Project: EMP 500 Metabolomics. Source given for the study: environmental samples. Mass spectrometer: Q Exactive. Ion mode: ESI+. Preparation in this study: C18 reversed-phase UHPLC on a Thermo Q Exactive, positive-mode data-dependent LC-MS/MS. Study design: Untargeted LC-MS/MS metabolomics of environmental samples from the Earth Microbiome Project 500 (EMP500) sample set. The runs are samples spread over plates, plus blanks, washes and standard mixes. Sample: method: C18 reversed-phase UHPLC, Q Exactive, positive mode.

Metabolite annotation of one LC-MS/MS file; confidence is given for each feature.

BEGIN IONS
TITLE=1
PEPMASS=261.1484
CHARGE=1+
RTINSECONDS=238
81.070 14 C6H9+
95.086 18 C7H11+
107.086 13 C8H11+
109.101 13 C8H13+
121.101 12
131.086 20
133.101 13
145.101 62
147.117 12
159.117 13
173.096 29 C12H13O+
173.133 43
183.117 12 C14H15+
201.128 100 C14H17O+
215.180 18
229.122 20 C15H17O2+
243.211 14
261.149 56 C16H21O3+ (precursor)
END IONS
Ion formula C16H21O3+; adduct and structure open. Estimated probability 1.00.

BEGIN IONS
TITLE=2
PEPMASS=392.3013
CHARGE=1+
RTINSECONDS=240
81.070 26 C6H9+
93.070 14 C7H9+
95.086 27 C7H11+
107.086 18 C8H11+
109.101 26 C8H13+
121.101 24
133.101 21
135.117 14
145.101 15
147.117 16
149.096 14
159.117 14
257.190 21
275.201 100 C18H27O2+
289.216 18 C19H29O2+
293.211 100 C18H29O3+
307.226 33 C19H31O3+
325.238 49 C19H33O4+
END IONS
C20H42NO6+; most likely C20H38O6 as [M+NH4]+. No structure assigned. Class: Fatty Acyls. Estimated probability 0.98.
Candidates for C20H38O6 [M+NH4]+, with the chance of each: 20% Dimethyl (+/-)-phloionate, COC(=O)CCCCCCCC(O)C(O)CCCCCCCC(=O)OC; 80% not listed

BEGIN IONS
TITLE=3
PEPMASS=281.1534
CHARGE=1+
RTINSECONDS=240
67.055 6 C5H7+
81.070 10 C6H9+
95.086 10 C7H11+
107.086 7 C8H11+
109.101 7 C8H13+
121.101 6
133.101 7
147.117 7
151.112 8 C10H15O+
193.101 8 C15H13+
211.112 29 C15H15O+
221.096 7 C16H13O+
224.084 26 C15H12O2+•
238.099 11 C16H14O2+•
239.107 100 C16H15O2+
240.110 6
266.130 12 C18H18O2+•
281.154 67 C19H21O2+ (precursor)
END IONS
Ion formula C19H21O2+; adduct and structure open. Estimated probability 0.99.

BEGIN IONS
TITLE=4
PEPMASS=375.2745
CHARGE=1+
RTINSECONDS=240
67.055 50 C5H7+
71.049 67 C4H7O+
81.070 77 C6H9+
93.070 43 C7H9+
95.086 62 C7H11+
107.086 48 C8H11+
109.101 78 C8H13+
121.101 44
125.096 48 C8H13O+
133.101 37
135.117 38
155.107 43 C9H15O2+
159.117 40
173.118 100
187.133 60 C10H19O3+
241.179 39
275.201 58 C18H27O2+
293.211 49 C18H29O3+
END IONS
Ion formula C20H39O6+; adduct and structure open. Another ion of the same compound would help confirm this. Estimated probability 0.95.

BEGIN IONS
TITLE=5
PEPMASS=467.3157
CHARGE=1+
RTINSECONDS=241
81.070 35 C6H9+
93.070 35 C7H9+
95.086 47 C7H11+
105.070 35 C8H9+
107.086 47 C8H11+
109.101 62 C8H13+
121.101 42
123.117 31
131.086 38
133.101 100
135.117 35
145.101 35
147.117 33
149.096 38
151.112 38
159.117 34
171.117 51 C13H15+
173.133 31
END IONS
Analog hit: Alisol B 23-acetate | CC(=O)OC(CC(C)C1=C2CC(O)C3C4(C)CCC(=O)C(C)(C)C4CCC3(C)C2(C)CC1)C1OC1(C)C | [M+H-H2O]+ | delta -30.0470 | -C2H6. (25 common, 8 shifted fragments) Ion formula C30H43O4+. The link is tentative.

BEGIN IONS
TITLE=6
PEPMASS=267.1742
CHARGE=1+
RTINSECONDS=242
81.070 9 C6H9+
95.086 10 C7H11+
107.086 8 C8H11+
121.101 7
133.101 7
155.086 15 C12H11+
169.101 9 C13H13+
183.117 10 C14H15+
197.096 9 C14H13O+
197.133 18 C15H17+
207.117 19 C16H15+
211.148 7 C16H19+
224.120 16 C16H16O+•
225.128 100 C16H17O+
225.164 7 C17H21+
226.131 7
252.151 24 C18H20O+•
267.174 91 C19H23O+ (precursor)
END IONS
Ion formula C19H23O+; adduct and structure open. Estimated probability 1.00.

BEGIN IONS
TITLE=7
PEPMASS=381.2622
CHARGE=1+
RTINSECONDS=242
81.070 7 C6H9+
93.070 6 C7H9+
95.086 10 C7H11+
105.070 5 C8H9+
107.086 10 C8H11+
109.101 8 C8H13+
119.086 5 C9H11+
121.101 7
133.101 7
135.117 5
147.117 5
149.096 5
159.117 6
167.107 7 C10H15O2+
173.132 5
181.123 10 C11H17O2+
287.200 6 C19H27O2+
381.262 100 C22H37O5+ (precursor)
END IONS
Ion formula probably C22H37O5+. Another ion of the same compound would help confirm this. Estimated probability 0.88.

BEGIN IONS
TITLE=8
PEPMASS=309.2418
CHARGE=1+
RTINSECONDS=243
67.055 59 C5H7+
69.070 46 C5H9+
71.086 63 C5H11+
81.070 100 C6H9+
83.086 42 C6H11+
93.070 71 C7H9+
95.086 91 C7H11+
99.080 60 C6H11O+
107.086 64 C8H11+
109.101 55 C8H13+
119.086 38 C9H11+
121.101 66
133.101 45
135.117 50
147.117 69
161.133 40 C12H17+
255.211 67 C19H27+
277.216 68
END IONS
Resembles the [M+H]+ spectrum of FA 18:2;O (m/z 297.2424); the precursor differs by +C. 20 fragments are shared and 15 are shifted. Ion C19H33O3+, neutral C19H32O3. The link is tentative.

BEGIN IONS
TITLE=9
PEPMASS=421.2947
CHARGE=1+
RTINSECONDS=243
55.055 6 C4H7+
57.070 8 C4H9+
67.055 14 C5H7+
69.070 23 C5H9+
71.049 6 C4H7O+
81.070 35 C6H9+
83.086 32 C6H11+
95.086 43 C7H11+
97.101 25 C7H13+
109.101 34 C8H13+
111.117 9 C8H15+
123.117 17
125.133 5 C9H17+
133.101 5
137.133 8 C10H17+
147.044 100 C9H7O2+
165.055 33 C9H9O3+
257.247 10 C16H33O2+
END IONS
Ion formula C25H41O5+; adduct and structure open. Estimated probability 1.00.

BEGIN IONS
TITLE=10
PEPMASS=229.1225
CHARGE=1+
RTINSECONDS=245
57.034 11 C3H5O+
71.049 30 C4H7O+
81.070 15 C6H9+
95.086 32 C7H11+
105.070 6 C8H9+
107.086 7 C8H11+
109.101 11 C8H13+
119.086 8 C9H11+
133.101 6
151.148 13
161.133 18
173.133 6
179.143 7
183.117 12 C14H15+
201.128 36 C14H17O+
211.112 10 C15H15O+
215.165 22
229.123 100 C15H17O2+ (precursor)
END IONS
Ion formula C15H17O2+; adduct and structure open. Estimated probability 1.00.

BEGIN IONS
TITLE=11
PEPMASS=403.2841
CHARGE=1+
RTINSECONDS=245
81.070 10 C6H9+
85.065 7 C5H9O+
93.070 9 C7H9+
95.086 10 C7H11+
105.070 7 C8H9+
107.086 14 C8H11+
109.101 8 C8H13+
119.049 6 C8H7O+
119.086 8 C9H11+
121.101 7
131.086 6
133.101 16
135.117 6
145.101 6
147.044 100 C9H7O2+
147.117 6
189.128 6 C13H17O+
207.175 6 C14H23O+
END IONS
Ion formula C25H39O4+; adduct and structure open. Estimated probability 1.00.

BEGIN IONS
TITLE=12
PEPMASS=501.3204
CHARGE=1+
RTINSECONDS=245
81.070 68 C6H9+
93.070 67 C7H9+
95.086 84 C7H11+
105.070 48 C8H9+
107.086 91 C8H11+
109.101 84 C8H13+
119.086 53 C9H11+
121.101 71
123.117 50
131.086 49
133.101 100
135.117 70
145.101 50
147.117 58
149.096 73
159.117 57
187.112 55 C13H15O+
315.195 59 C20H27O3+
END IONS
Ion formula C30H45O6+; adduct and structure open. Estimated probability 0.92.

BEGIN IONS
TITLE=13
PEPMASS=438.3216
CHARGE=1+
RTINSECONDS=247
67.055 19 C5H7+
69.070 31 C5H9+
81.070 50 C6H9+
83.086 37 C6H11+
93.070 16 C7H9+
95.086 63 C7H11+
97.101 29 C7H13+
105.070 15 C8H9+
107.086 26 C8H11+
109.101 53 C8H13+
119.086 18 C9H11+
121.101 24
123.117 32
133.101 31
135.117 17
145.101 18
147.044 100 C9H7O2+
257.248 24 C16H33O2+
END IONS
C25H44NO5+; most likely C25H40O5 as [M+NH4]+. No structure assigned. Estimated probability 0.95.

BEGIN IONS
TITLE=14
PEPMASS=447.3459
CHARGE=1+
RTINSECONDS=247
81.070 44 C6H9+
93.070 33 C7H9+
95.086 53 C7H11+
105.070 31 C8H9+
107.086 46 C8H11+
109.065 23 C7H9O+
109.101 47 C8H13+
119.086 35 C9H11+
121.101 39
131.086 100
133.101 88
135.117 28
145.101 28
147.081 25 C10H11O+
147.117 31
149.096 35
159.117 26
173.133 22
END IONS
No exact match. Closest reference: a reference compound, CC(C(O)C=CC(C)(C)O)C1CCC2(C)C3C(=O)C=C4C(CCC(O)C4(C)C)C3(C)CCC12C ([M+H]+ 473.3625), shifted by -26.0157 (-C2H2). (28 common, 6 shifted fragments) That gives C28H46O4 ([M+H]+). Most simply C2H2 fewer, position undetermined. The scaffold is a hypothesis.

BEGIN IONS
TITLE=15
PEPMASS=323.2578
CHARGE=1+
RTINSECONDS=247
69.070 100 C5H9+
81.070 58 C6H9+
83.086 40 C6H11+
85.065 28 C5H9O+
95.086 76 C7H11+
99.080 40 C6H11O+
107.086 24 C8H11+
109.101 49 C8H13+
121.101 35
123.117 24
135.117 95
149.133 96 C11H17+
163.148 39 C12H19+
177.164 24 C13H21+
181.122 27 C11H17O2+
259.242 24 C19H31+
277.252 95 C19H33O+
305.246 33 C20H33O2+
END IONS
C20H35O3+; most likely C20H34O3 as [M+H]+. No structure assigned. Class: Prenol lipids. Estimated probability 0.87.
Candidates for C20H34O3 [M+H]+, with the chance of each: 13% Imbricatolic Acid, C=C1CCC2C(C)(C(=O)O)CCCC2(C)C1CCC(C)CCO; 87% not listed

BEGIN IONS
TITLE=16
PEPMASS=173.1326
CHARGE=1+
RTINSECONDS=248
67.055 4 C5H7+
81.070 6 C6H9+
91.054 3
95.086 38 C7H11+
100.112 4
105.070 4 C8H9+
109.101 6 C8H13+
117.070 7 C9H9+
122.019 3
129.070 2
131.086 68
132.089 3
145.101 18
150.014 5
158.073 3
158.109 4
159.102 3
173.133 100
END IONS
Ion formula C13H17+; adduct and structure open. Estimated probability 0.99.
Candidates for C13H18O [M+H-H2O]+, with the chance of each: 5% 10-tetracyclo[6.4.0.04,12.05,9]dodec-10-enylmethanol, OCC1=CC2C3CCC2C2CCC3C12; 5% 2,3,4,5,6,7,8,9-octahydro-1H-fluoren-9-ol, OC1C2=C(CCCC2)C2=C1CCCC2; 90% not listed

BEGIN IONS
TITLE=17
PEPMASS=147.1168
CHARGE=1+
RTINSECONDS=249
55.055 4
64.928 4
67.055 4
69.034 12
81.070 3
83.049 4
85.029 4
91.054 25 C7H7+
93.070 14 C7H9+
103.039 3
105.070 70 C8H9+
106.073 4
117.070 5 C9H9+
119.049 6
119.086 100 C9H11+
120.089 4
123.965 21
147.117 72
END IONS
Ion formula C11H15+; adduct and structure open. Estimated probability 1.00.

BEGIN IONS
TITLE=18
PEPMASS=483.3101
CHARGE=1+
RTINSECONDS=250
81.070 41 C6H9+
93.070 45 C7H9+
95.086 54 C7H11+
105.070 31 C8H9+
107.086 52 C8H11+
109.101 53 C8H13+
119.086 35 C9H11+
121.101 45
131.086 33
133.101 100
135.117 36
149.096 48
159.117 30
171.117 34 C13H15+
173.133 35
187.112 33 C13H15O+
393.170 42
483.312 39 C30H43O5+ (precursor)
END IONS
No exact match. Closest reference: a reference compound, CC1(C(=O)O)CCC2(C)CCC3(C)C(=C2C1)CC(=O)C1C2(C)CCC(=O)C(C)(C)C2CCC13C ([M+H]+ 469.3312), shifted by +13.9793 (+O -H2). 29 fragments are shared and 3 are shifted. Formula C30H42O5, [M+H]+. The scaffold is a hypothesis.

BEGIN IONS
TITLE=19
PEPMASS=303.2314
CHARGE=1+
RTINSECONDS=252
81.070 4 C6H9+
93.070 6 C7H9+
95.086 4 C7H11+
105.070 4 C8H9+
107.086 7 C8H11+
109.101 4 C8H13+
119.086 4 C9H11+
135.117 4
147.117 4
153.091 6 C9H13O2+
161.133 11 C12H17+
163.112 17 C11H15O+
173.133 4
189.128 8 C13H17O+
255.211 4 C19H27+
273.221 5 C19H29O+
285.221 8 C20H29O+
303.232 100 C20H31O2+ (precursor)
END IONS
Ion formula C20H31O2+; adduct and structure open. Estimated probability 1.00.

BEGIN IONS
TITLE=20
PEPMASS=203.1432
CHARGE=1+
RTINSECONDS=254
69.070 3 C5H9+
81.070 4 C6H9+
93.070 3 C7H9+
95.086 4 C7H11+
105.070 12 C8H9+
107.086 3 C8H11+
109.101 3 C8H13+
119.049 5 C8H7O+
119.086 7 C9H11+
133.101 5
143.086 52 C11H11+
145.101 3
147.117 9
157.101 16 C12H13+
159.117 8
161.133 3 C12H17+
185.133 23 C14H17+
203.143 100 C14H19O+ (precursor)
END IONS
Ion formula C14H19O+; adduct and structure open. Estimated probability 1.00.
Candidates for C14H18O [M+H]+, with the chance of each: 10% 10-nor-calamenen-10-one, Cc1ccc2c(c1)C(C(C)C)CCC2=O; 90% not listed

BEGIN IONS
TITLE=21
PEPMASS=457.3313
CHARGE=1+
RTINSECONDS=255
69.070 46 C5H9+
81.070 72 C6H9+
93.070 58 C7H9+
95.086 92 C7H11+
105.070 41 C8H9+
107.086 73 C8H11+
109.101 70 C8H13+
119.086 100 C9H11+
121.101 69
123.117 60
133.101 78
135.117 73
145.101 42
147.117 45
149.133 33 C11H17+
159.117 42
161.133 38 C12H17+
173.133 38
END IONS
Ion formula C29H45O4+; adduct and structure open. Estimated probability 1.00.

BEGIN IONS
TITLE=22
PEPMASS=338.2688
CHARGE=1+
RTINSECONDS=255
81.070 13 C6H9+
95.086 22 C7H11+
107.086 10 C8H11+
109.101 25 C8H13+
111.044 60 C6H7O2+
121.101 11
123.117 17
135.117 10
137.133 37 C10H17+
149.133 8 C11H17+
163.148 7 C12H19+
167.107 7 C10H15O2+
191.180 26 C14H23+
193.195 14 C14H25+
247.169 7
285.221 16 C20H29O+
303.232 100 C20H31O2+
304.235 11
END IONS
C20H36NO3+; most likely C20H32O3 as [M+NH4]+. No structure assigned. Estimated probability 0.99.

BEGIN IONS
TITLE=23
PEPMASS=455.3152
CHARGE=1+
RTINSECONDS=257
69.070 45 C5H9+
81.070 86 C6H9+
93.070 55 C7H9+
95.086 99 C7H11+
105.070 42 C8H9+
107.086 76 C8H11+
109.101 93 C8H13+
119.086 53 C9H11+
121.101 86
123.117 100
133.101 96
135.117 66
145.101 47
147.117 57
149.096 40
159.117 48
161.133 43 C12H17+
173.133 43
END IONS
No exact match. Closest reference: enoxolone, CC1(C(=O)O)CCC2(C)CCC3(C)C(=CC(=O)C4C5(C)CCC(O)C(C)(C)C5CCC43C)C2C1 ([M+H-H2O]+ 453.3363), shifted by +1.9793 (+O -CH2). (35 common, 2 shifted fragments) Ion formula C29H43O4+. The scaffold is a hypothesis.

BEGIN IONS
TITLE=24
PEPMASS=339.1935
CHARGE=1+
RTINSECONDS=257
81.070 3 C6H9+
93.070 1 C7H9+
95.086 3 C7H11+
107.086 2 C8H11+
109.101 4 C8H13+
111.044 4 C6H7O2+
121.101 2
123.117 2
133.101 2
135.117 3
137.133 2 C10H17+
149.133 1 C11H17+
191.180 14 C14H23+
295.203 10 C19H28NaO+
303.231 6
304.235 3
321.243 1
339.194 100 C20H28NaO3+ (precursor)
END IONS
C20H28NaO3+; most likely C20H28O3 as [M+Na]+. No structure assigned. Estimated probability 0.99.

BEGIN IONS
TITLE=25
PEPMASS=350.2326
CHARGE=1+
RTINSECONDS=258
81.070 32 C6H9+
93.070 31 C7H9+
95.086 51 C7H11+
105.070 32 C8H9+
107.086 44 C8H11+
109.101 43 C8H13+
119.086 27 C9H11+
121.101 34
133.101 36
135.117 19
145.101 25
147.117 33
159.117 37
185.133 30 C14H17+
199.148 25 C15H19+
241.195 100 C18H25+
269.190 22 C19H25O+
287.200 72 C19H27O2+
END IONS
C20H32NO4+; most likely C20H28O4 as [M+NH4]+. No structure assigned. Estimated probability 1.00.
Candidates for C20H28O4 [M+NH4]+, with the chance of each: 13% Gibberellin A12, C=C1CC23CC1CCC2C1(C)CCCC(C)(C(=O)O)C1C3C(=O)O; 87% not listed

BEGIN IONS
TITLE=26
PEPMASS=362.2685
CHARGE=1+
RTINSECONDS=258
81.070 52 C6H9+
93.070 39 C7H9+
95.086 62 C7H11+
105.070 26 C8H9+
107.086 51 C8H11+
109.101 67 C8H13+
119.086 29 C9H11+
121.101 47
123.117 32
125.096 28 C8H13O+
133.101 59
135.117 33
147.117 29
149.096 29
185.118 27 C10H17O3+
271.205 100 C19H27O+
299.200 56 C20H27O2+
317.211 29 C20H29O3+
END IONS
Ion formula C22H36NO3+; adduct and structure open. Class: Prenol lipids. Estimated probability 1.00.

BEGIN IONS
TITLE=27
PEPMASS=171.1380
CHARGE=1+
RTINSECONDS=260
55.055 16 C4H7+
69.070 100 C5H9+
71.050 7 C4H7O+
71.086 72 C5H11+
79.054 8 C6H7+
81.070 6 C6H9+
83.049 13 C5H7O+
83.086 10 C6H11+
89.071 9
93.070 13 C7H9+
97.065 10 C6H9O+
99.081 50 C6H11O+
100.112 12
111.117 6 C8H15+
139.112 37 C9H15O+
143.086 10
156.093 7
171.138 80 C10H19O2+ (precursor)
END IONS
Ion formula C10H19O2+; adduct and structure open. Estimated probability 1.00.

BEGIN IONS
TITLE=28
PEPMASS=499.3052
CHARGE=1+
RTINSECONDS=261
81.070 62 C6H9+
93.070 61 C7H9+
95.086 73 C7H11+
107.086 72 C8H11+
109.101 73 C8H13+
119.086 47 C9H11+
121.101 66
131.086 52
133.101 100
135.117 57
145.101 44
147.081 51 C10H11O+
147.117 48
149.096 59
173.133 45
187.112 80 C13H15O+
269.190 48 C19H25O+
271.206 44 C19H27O+
END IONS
Ion formula C30H43O6+; adduct and structure open. Class: Prenol lipids. Estimated probability 0.99.

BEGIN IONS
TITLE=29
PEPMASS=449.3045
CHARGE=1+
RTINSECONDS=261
81.070 36 C6H9+
93.070 42 C7H9+
95.086 46 C7H11+
105.070 30 C8H9+
107.086 52 C8H11+
109.101 51 C8H13+
119.086 28 C9H11+
121.101 31
131.086 39
133.101 100
135.117 46
145.101 37
147.117 29
171.117 31 C13H15+
173.133 27
251.180 58
297.185 28
449.311 61 C30H41O3+ (precursor)
END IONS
Level 3: related to the [M+H-H2O]+ ion of enoxolone, CC1(C(=O)O)CCC2(C)CCC3(C)C(=CC(=O)C4C5(C)CCC(O)C(C)(C)C5CCC43C)C2C1, with -H4 (-4.0313 Da). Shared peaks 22, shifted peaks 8. Ion formula C30H41O3+. Treat the relationship as a lead only.
